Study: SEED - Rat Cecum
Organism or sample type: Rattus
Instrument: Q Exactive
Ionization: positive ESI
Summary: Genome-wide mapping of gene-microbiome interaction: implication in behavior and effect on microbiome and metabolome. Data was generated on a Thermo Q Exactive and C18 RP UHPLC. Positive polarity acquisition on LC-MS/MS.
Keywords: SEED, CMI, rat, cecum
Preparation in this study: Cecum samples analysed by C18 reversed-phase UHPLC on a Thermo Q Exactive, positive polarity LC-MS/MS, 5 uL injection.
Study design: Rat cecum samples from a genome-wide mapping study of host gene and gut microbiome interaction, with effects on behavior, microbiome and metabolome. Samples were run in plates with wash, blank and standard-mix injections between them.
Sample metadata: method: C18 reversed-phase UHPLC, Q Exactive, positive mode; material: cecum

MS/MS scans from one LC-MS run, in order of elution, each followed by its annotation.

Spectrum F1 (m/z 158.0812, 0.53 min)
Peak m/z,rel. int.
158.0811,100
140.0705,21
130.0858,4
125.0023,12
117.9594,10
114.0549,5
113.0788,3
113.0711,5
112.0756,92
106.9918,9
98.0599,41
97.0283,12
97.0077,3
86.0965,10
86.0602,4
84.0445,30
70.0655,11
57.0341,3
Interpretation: The ion is C7H12NO3+. Class: Carboxylic acids and derivatives.
Chance of each structure: 2-(ethylamino)pentanedioic acid, CCNC(CCC(=O)O)C(=O)O as [M+H-H2O]+ 10%; 1-ethyl-5-oxopyrrolidine-2-carboxylic acid, CCN1C(=O)CCC1C(=O)O as [M+H]+ 6%; not listed 84%
Peaks: 70.0655 C4H8N+ (C3H4O3 lost); 84.0445 C4H6NO+ (C3H6O2 lost); 86.0965 C5H12N+ (C2O3 lost); 97.0283 C5H5O2+ (C2H7NO lost); 98.0599 C5H8NO+ (C2H4O2 lost); 112.0756 C6H10NO+ (CH2O2 lost); 114.0549 C5H8NO2+ (C2H4O lost); 130.0858 C6H12NO2+ (CO lost); 140.0705 C7H10NO2+ (H2O lost); 158.0811 precursor

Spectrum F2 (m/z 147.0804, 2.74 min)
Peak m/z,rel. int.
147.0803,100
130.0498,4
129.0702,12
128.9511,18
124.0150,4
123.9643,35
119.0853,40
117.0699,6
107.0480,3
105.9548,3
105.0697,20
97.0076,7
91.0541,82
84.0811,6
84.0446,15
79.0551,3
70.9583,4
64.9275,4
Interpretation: The ion is C10H11O+.
Peaks: 91.0541 C7H7+ (C3H4O lost); 105.0697 C8H9+ (C2H2O lost); 117.0699 C9H9+ (CH2O lost); 119.0853 C9H11+ (CO lost); 129.0702 C10H9+ (H2O lost); 147.0803 precursor

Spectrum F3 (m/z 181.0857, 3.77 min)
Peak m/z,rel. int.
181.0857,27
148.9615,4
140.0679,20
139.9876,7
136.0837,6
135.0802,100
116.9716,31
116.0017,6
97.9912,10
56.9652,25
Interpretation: Likely formula C10H12O3 ([M+H]+, ion C10H13O3+).
Peaks: 135.0802 C9H11O+ (CH2O2 lost); 181.0857 precursor

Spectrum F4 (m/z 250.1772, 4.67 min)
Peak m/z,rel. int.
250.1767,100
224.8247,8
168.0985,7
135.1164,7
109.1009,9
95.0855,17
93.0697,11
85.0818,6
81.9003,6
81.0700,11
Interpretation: The ion is C13H25NNaO2+. This ion alone may not settle the call.
Peaks: 81.0700 C6H9+; 93.0697 C7H9+; 95.0855 C7H11+; 109.1009 C8H13+; 135.1164 C10H15+; 168.0985 C7H15NNaO2+ (C6H10 lost); 250.1767 precursor
